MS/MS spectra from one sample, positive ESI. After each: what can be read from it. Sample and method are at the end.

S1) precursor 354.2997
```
m/z 57.0706; abundance 6; ann C4H9+
m/z 59.0499; abundance 12; ann C3H7O+
m/z 70.0658; abundance 72; ann C4H8N+
m/z 71.0862; abundance 4; ann C5H11+
m/z 87.0445; abundance 5; ann C4H7O2+
m/z 103.0757; abundance 55; ann C5H11O2+
m/z 116.0707; abundance 100; ann C5H10NO2+
m/z 282.3152; abundance 7
m/z 336.3615; abundance 10
m/z 354.3007; abundance 33; ann C21H40NO3+ precursor
```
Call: The ion is C21H40NO3+. Class: Carboxylic acids and derivatives. It comes off at 311 s.

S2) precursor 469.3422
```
m/z 71.0860; abundance 6; ann C5H11+
m/z 89.0602; abundance 7
m/z 92.0206; abundance 6
m/z 130.0650; abundance 7; ann C9H8N+
m/z 146.0599; abundance 23; ann C9H8NO+
m/z 159.0915; abundance 37; ann C10H11N2+
m/z 188.0704; abundance 100; ann C11H10NO2+
m/z 205.0968; abundance 38; ann C11H13N2O2+
m/z 271.1517; abundance 7
m/z 469.3368; abundance 17
```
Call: Likely formula C29H44N2O3 ([M+H]+, ion C29H45N2O3+). Class: Carboxylic acids and derivatives. It comes off at 315 s.

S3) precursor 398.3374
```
m/z 90.0554; abundance 35; ann C3H8NO2+
m/z 114.0663; abundance 4; ann C4H8N3O+
m/z 132.0766; abundance 100; ann C4H10N3O2+
m/z 398.3370; abundance 51; ann C22H44N3O3+ precursor
```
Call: Likely formula C22H43N3O3 ([M+H]+, ion C22H44N3O3+). Class: Carboxylic acids and derivatives. It comes off at 319 s.
Chance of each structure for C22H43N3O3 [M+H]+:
  2-[methyl-(N-octadecanoylcarbamimidoyl)amino]acetic acid, CCCCCCCCCCCCCCCCCC(=O)NC(=N)N(C)CC(=O)O (0.10)
  not listed (0.90)

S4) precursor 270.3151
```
m/z 57.0706; abundance 24; ann C4H9+
m/z 71.0861; abundance 24; ann C5H11+
m/z 85.1016; abundance 14; ann C6H13+
m/z 270.3148; abundance 100; ann C18H40N+ precursor
```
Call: The ion is C18H40N+. Class: Organonitrogen compounds. It comes off at 320 s.

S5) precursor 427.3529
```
m/z 58.0659; abundance 71; ann C3H8N+
m/z 83.0608; abundance 12; ann C4H7N2+
m/z 84.0449; abundance 31; ann C4H6NO+
m/z 100.0396; abundance 17; ann C4H6NO2+
m/z 129.0658; abundance 31; ann C5H9N2O2+
m/z 130.0499; abundance 89; ann C5H8NO3+
m/z 147.0762; abundance 26; ann C5H11N2O3+
m/z 296.3309; abundance 100; ann C20H42N+
m/z 297.3346; abundance 30
m/z 408.2683; abundance 11
```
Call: Likely formula C24H46N2O4 ([M+H]+, ion C24H47N2O4+). Class: Carboxylic acids and derivatives. It comes off at 326 s.

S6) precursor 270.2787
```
m/z 57.0707; abundance 12; ann C4H9+
m/z 71.0862; abundance 12; ann C5H11+
m/z 76.0763; abundance 9; ann C3H10NO+
m/z 81.0705; abundance 4; ann C6H9+
m/z 85.1016; abundance 7; ann C6H13+
m/z 95.0860; abundance 6; ann C7H11+
m/z 102.0915; abundance 4; ann C5H12NO+
m/z 109.1014; abundance 5; ann C8H13+
m/z 175.1478; abundance 4
m/z 270.2787; abundance 100; ann C17H36NO+ precursor
```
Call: The ion is C17H36NO+. It comes off at 327 s.

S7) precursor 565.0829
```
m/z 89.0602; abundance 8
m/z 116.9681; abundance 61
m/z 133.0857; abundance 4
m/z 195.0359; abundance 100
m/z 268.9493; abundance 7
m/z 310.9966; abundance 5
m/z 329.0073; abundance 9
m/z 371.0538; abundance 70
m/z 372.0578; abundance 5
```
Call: No annotation. It comes off at 333 s.

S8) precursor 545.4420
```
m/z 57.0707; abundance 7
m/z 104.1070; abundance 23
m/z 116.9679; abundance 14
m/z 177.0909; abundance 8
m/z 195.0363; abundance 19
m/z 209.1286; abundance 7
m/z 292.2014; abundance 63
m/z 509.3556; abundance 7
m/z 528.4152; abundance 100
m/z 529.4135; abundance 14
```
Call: Unassigned. It comes off at 336 s.

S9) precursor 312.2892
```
m/z 57.0707; abundance 15; ann C4H9+
m/z 58.0659; abundance 25; ann C3H8N+
m/z 60.0451; abundance 20; ann C2H6NO+
m/z 71.0498; abundance 14; ann C4H7O+
m/z 71.0861; abundance 16; ann C5H11+
m/z 76.0761; abundance 9; ann C3H10NO+
m/z 85.1015; abundance 11; ann C6H13+
m/z 242.2478; abundance 13; ann C15H32NO+ loss of C4H6O
m/z 270.2782; abundance 25
m/z 312.2898; abundance 100; ann C19H38NO2+ precursor
```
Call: The ion is C19H38NO2+. It comes off at 338 s.

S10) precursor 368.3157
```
m/z 57.0707; abundance 12; ann C4H9+
m/z 71.0863; abundance 11; ann C5H11+
m/z 81.0703; abundance 12; ann C6H9+
m/z 83.0857; abundance 7; ann C6H11+
m/z 84.0813; abundance 100; ann C5H10N+
m/z 95.0860; abundance 10; ann C7H11+
m/z 104.0709; abundance 43; ann C4H10NO2+
m/z 130.0862; abundance 96; ann C6H12NO2+
m/z 323.3298; abundance 19
m/z 368.3153; abundance 48; ann C22H42NO3+ precursor
```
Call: The ion is C22H42NO3+. Class: Carboxylic acids and derivatives. Possibly formed in the source. It comes off at 344 s.

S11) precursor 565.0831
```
m/z 89.0602; abundance 10
m/z 116.9681; abundance 67; ann C3FNOS+•
m/z 118.9836; abundance 5
m/z 120.0807; abundance 12
m/z 195.0360; abundance 100
m/z 268.9498; abundance 6
m/z 310.9974; abundance 6
m/z 329.0069; abundance 9
m/z 370.4315; abundance 6
m/z 371.0539; abundance 73
```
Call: Formula only (level 4): ion C27H14FN8O4S+; adduct uncertain. It comes off at 351 s.

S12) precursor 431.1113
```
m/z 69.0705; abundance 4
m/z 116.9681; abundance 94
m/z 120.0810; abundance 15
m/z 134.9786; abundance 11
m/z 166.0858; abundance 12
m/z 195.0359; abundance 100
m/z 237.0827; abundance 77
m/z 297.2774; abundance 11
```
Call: Unassigned. It comes off at 354 s.

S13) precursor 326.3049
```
m/z 57.0706; abundance 11; ann C4H9+
m/z 58.0659; abundance 11; ann C3H8N+
m/z 60.0452; abundance 77; ann C2H6NO+
m/z 69.0704; abundance 9; ann C5H9+
m/z 81.0703; abundance 11; ann C6H9+
m/z 95.0858; abundance 9; ann C7H11+
m/z 98.9846; abundance 17
m/z 267.2671; abundance 14
m/z 284.2946; abundance 26; ann C18H38NO+ loss of C2H2O
m/z 326.3053; abundance 100; ann C20H40NO2+ precursor
```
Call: The ion is C20H40NO2+. It comes off at 371 s.

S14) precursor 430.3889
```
m/z 71.0862; abundance 7; ann C5H11+
m/z 98.0968; abundance 27; ann C6H12N+
m/z 116.1071; abundance 9; ann C6H14NO+
m/z 116.9681; abundance 18
m/z 156.1381; abundance 31; ann C9H18NO+
m/z 174.1486; abundance 72; ann C9H20NO2+
m/z 195.0359; abundance 19
m/z 237.0824; abundance 13
m/z 297.2784; abundance 32
m/z 430.3886; abundance 100; ann C25H52NO4+ precursor
```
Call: Likely formula C25H51NO4 ([M+H]+, ion C25H52NO4+). Class: Fatty Acyls. It comes off at 373 s.
Chance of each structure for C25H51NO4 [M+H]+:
  CCCCCCCCCCCCCCCC(=O)OC(C)CN(CC(C)O)CC(C)O (in silico) (0.19)
  not listed (0.81)

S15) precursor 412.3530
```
m/z 104.0709; abundance 56; ann C4H10NO2+
m/z 128.0818; abundance 7; ann C5H10N3O+
m/z 146.0921; abundance 100; ann C5H12N3O2+
m/z 412.3526; abundance 68; ann C23H46N3O3+ precursor
```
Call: Likely formula C23H45N3O3 ([M+H]+, ion C23H46N3O3+). It comes off at 393 s.
Chance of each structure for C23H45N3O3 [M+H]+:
  CCCCCCCCCCCCCCCCCC(=O)NC(=N)N(C)CC(=O)OC (in silico) (0.13)
  CCCCCCCCCCCCCCCCCC(=O)N(CCCC(=O)O)C(=N)N (in silico) (0.03)
  not listed (0.84)

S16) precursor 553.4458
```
m/z 67.0549; abundance 44; ann C5H7+
m/z 69.0705; abundance 47; ann C5H9+
m/z 81.0704; abundance 70; ann C6H9+
m/z 83.0861; abundance 47; ann C6H11+
m/z 95.0858; abundance 50; ann C7H11+
m/z 97.1015; abundance 38; ann C7H13+
m/z 111.0442; abundance 84; ann C6H7O2+
m/z 129.0546; abundance 43; ann C6H9O3+
m/z 517.4268; abundance 48; ann C33H57O4+ loss of 2 H2O
m/z 535.4354; abundance 100; ann C33H59O5+ loss of H2O
```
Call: The ion is best explained as C33H61O6+. It comes off at 417 s.

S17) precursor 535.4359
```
m/z 55.0550; abundance 19; ann C4H7+
m/z 69.0705; abundance 19; ann C5H9+
m/z 81.0704; abundance 29; ann C6H9+
m/z 83.0497; abundance 33; ann C5H7O+
m/z 95.0859; abundance 25; ann C7H11+
m/z 111.0442; abundance 100; ann C6H7O2+
m/z 115.0754; abundance 43; ann C6H11O2+
m/z 143.0701; abundance 41; ann C7H11O3+
m/z 161.0805; abundance 20; ann C7H13O4+
m/z 535.4360; abundance 70; ann C33H59O5+ precursor
```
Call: The ion is best explained as C33H59O5+. May be an in-source fragment of S16. It comes off at 418 s.

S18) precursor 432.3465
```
m/z 71.0862; abundance 5; ann C5H11+
m/z 89.0602; abundance 5
m/z 120.0808; abundance 100; ann C8H10N+
m/z 121.0839; abundance 4
m/z 166.0860; abundance 65; ann C9H12NO2+
m/z 238.9994; abundance 11
m/z 432.3446; abundance 4; ann C27H46NO3+ precursor
```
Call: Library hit: CCCCCCCCCCCCCCCCCC(=O)NC(Cc1ccccc1)C(=O)O; C27H45NO3; [M+H]+. Chain, branch and double-bond positions are not determined. It comes off at 424 s.

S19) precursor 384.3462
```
m/z 55.0550; abundance 5; ann C4H7+
m/z 57.0706; abundance 5; ann C4H9+
m/z 72.0814; abundance 100; ann C4H10N+
m/z 81.0706; abundance 6; ann C6H9+
m/z 92.0195; abundance 5
m/z 95.0859; abundance 5; ann C7H11+
m/z 103.0756; abundance 5; ann C5H11O2+
m/z 118.0864; abundance 63; ann C5H12NO2+
m/z 384.3466; abundance 9; ann C23H46NO3+ precursor
```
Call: Likely formula C23H45NO3 ([M+H]+, ion C23H46NO3+). Class: Carboxylic acids and derivatives. It comes off at 424 s.
Chance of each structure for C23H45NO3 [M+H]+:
  2-(octadecanoylamino)pentanoic acid, CCCCCCCCCCCCCCCCCC(=O)NC(CCC)C(=O)O (0.07)
  N-Stearoyl valine, CCCCCCCCCCCCCCCCCC(=O)NC(C(=O)O)C(C)C (0.04)
  not listed (0.89)

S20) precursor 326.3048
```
m/z 57.0706; abundance 79; ann C4H9+
m/z 71.0861; abundance 59; ann C5H11+
m/z 85.0654; abundance 100; ann C5H9O+
m/z 98.9844; abundance 86
m/z 240.2678; abundance 84
m/z 242.2479; abundance 62; ann C15H32NO+ loss of C5H8O
m/z 256.2633; abundance 70; ann C16H34NO+ loss of C4H6O
m/z 282.3158; abundance 45; ann C19H40N+ loss of CO2
m/z 284.2946; abundance 60; ann C18H38NO+ loss of C2H2O
m/z 326.3041; abundance 75; ann C20H40NO2+ precursor
```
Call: The ion is C20H40NO2+. It comes off at 436 s.

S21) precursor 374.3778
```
m/z 105.0700; abundance 1; ann C8H9+
m/z 119.0856; abundance 3; ann C9H11+
m/z 121.0888; abundance 5; ann C8H11N+•
m/z 134.0962; abundance 21; ann C9H12N+
m/z 135.1041; abundance 1
m/z 136.1120; abundance 4; ann C9H14N+
m/z 149.1200; abundance 1
m/z 239.0003; abundance 3
m/z 344.3322; abundance 1; ann C24H42N+ loss of C2H6
m/z 374.3773; abundance 100; ann C26H48N+ precursor
```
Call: The ion is C26H48N+. It comes off at 438 s.

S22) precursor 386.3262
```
m/z 60.0451; abundance 26; ann C2H6NO+
m/z 70.0656; abundance 18; ann C4H8N+
m/z 73.0654; abundance 46; ann C4H9O+
m/z 92.0237; abundance 7
m/z 116.9682; abundance 8
m/z 142.1225; abundance 42; ann C8H16NO+
m/z 224.2377; abundance 27; ann C15H30N+
m/z 242.2480; abundance 27; ann C15H32NO+
m/z 310.3106; abundance 65; ann C20H40NO+ loss of C2H4O3
m/z 386.3262; abundance 100; ann C22H44NO4+ precursor
```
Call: Tentative composition C22H44NO4+. It comes off at 438 s.

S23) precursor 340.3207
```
m/z 57.0706; abundance 16; ann C4H9+
m/z 58.0660; abundance 16; ann C3H8N+
m/z 60.0452; abundance 20; ann C2H6NO+
m/z 69.0705; abundance 13; ann C5H9+
m/z 71.0498; abundance 19; ann C4H7O+
m/z 71.0861; abundance 20; ann C5H11+
m/z 85.1016; abundance 12; ann C6H13+
m/z 298.3102; abundance 66; ann C19H40NO+ loss of C2H2O
m/z 299.3126; abundance 21
m/z 340.3202; abundance 100; ann C21H42NO2+ precursor
```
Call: The ion is C21H42NO2+. It comes off at 440 s.

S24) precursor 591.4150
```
m/z 120.0808; abundance 100; ann C8H10N+
m/z 180.1016; abundance 39; ann C10H14NO2+
m/z 396.4556; abundance 21
m/z 397.4591; abundance 10
m/z 412.3204; abundance 5
```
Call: Likely formula C37H54N2O4 ([M+H]+, ion C37H55N2O4+). Class: Carboxylic acids and derivatives. It comes off at 441 s.
Chance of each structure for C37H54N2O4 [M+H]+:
  CCCCCCCCC=CCCCCCCCC(=O)NC(Cc1ccccc1)C(=O)NC(Cc1ccccc1)C(=O)OC (in silico) (0.17)
  not listed (0.83)

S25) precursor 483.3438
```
m/z 57.0707; abundance 36; ann C4H9+
m/z 71.0861; abundance 39; ann C5H11+
m/z 81.0701; abundance 6; ann C6H9+
m/z 85.1016; abundance 25; ann C6H13+
m/z 92.0222; abundance 27
m/z 101.0601; abundance 7; ann C5H9O2+
m/z 111.0440; abundance 11; ann C6H7O2+
m/z 129.0545; abundance 12; ann C6H9O3+
m/z 297.2397; abundance 7
m/z 483.3433; abundance 100; ann C29H48NaO4+ precursor
```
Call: The ion is C29H48NaO4+. Another ion of the same compound would help confirm this. It comes off at 449 s.

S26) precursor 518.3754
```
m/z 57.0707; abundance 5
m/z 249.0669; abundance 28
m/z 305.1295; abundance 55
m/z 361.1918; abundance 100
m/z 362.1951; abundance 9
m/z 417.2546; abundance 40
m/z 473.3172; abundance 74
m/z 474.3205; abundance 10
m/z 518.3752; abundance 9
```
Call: No confident match or formula. It comes off at 450 s.

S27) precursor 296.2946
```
m/z 67.0549; abundance 11; ann C5H7+
m/z 69.0705; abundance 5; ann C5H9+
m/z 71.0861; abundance 5; ann C5H11+
m/z 81.0705; abundance 14; ann C6H9+
m/z 92.0233; abundance 7
m/z 95.0859; abundance 12; ann C7H11+
m/z 112.1125; abundance 12; ann C7H14N+
m/z 123.0238; abundance 5
m/z 279.2314; abundance 7
m/z 296.2949; abundance 100; ann C19H38NO+ precursor
```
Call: The ion is C19H38NO+. It comes off at 464 s.

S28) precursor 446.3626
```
m/z 57.0707; abundance 8
m/z 71.0862; abundance 15
m/z 85.1017; abundance 13
m/z 120.0809; abundance 100; ann C8H10N+
m/z 149.0231; abundance 16
m/z 166.0860; abundance 64; ann C9H12NO2+
m/z 446.3618; abundance 5; ann C28H48NO3+ precursor
```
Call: Level 2: C28H47NO3 | [M+H]+ | CCCCCCCCCCCCCCCCCCC(=O)NC(Cc1ccccc1)C(=O)O Chain isomers are possible. It comes off at 483 s.

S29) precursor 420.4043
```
m/z 57.0707; abundance 18; ann C4H9+
m/z 71.0863; abundance 39; ann C5H11+
m/z 85.1018; abundance 22; ann C6H13+
m/z 89.0602; abundance 57
m/z 92.0233; abundance 9
m/z 133.0855; abundance 4
m/z 149.0233; abundance 36
m/z 150.0267; abundance 4
m/z 151.0963; abundance 100; ann C6H15O4+
m/z 376.2571; abundance 4
```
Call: Likely formula C24H50O4 ([M+NH4]+, ion C24H54NO4+). It comes off at 487 s.
Chance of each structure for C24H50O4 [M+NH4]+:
  2-[2-(2-octadecoxyethoxy)ethoxy]ethanol, CCCCCCCCCCCCCCCCCCOCCOCCOCCO (0.23)
  CC(C)CCCCCCCCCCCCCCCOCCOCCOCCO (in silico) (0.04)
  not listed (0.73)

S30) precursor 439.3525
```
m/z 114.0551; abundance 32; ann C5H8NO2+
m/z 128.0706; abundance 100; ann C6H10NO2+
m/z 174.0758; abundance 15; ann C7H12NO4+
m/z 266.2842; abundance 9; ann C18H36N+
```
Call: Tentative composition C25H47N2O4+. It comes off at 496 s.

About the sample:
Organism or sample type: Homo sapiens
Mass spectrometer: Q-Exactive MS
Study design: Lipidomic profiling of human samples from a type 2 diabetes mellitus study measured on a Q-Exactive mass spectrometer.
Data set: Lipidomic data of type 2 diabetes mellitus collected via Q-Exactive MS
Tags: metabolomics
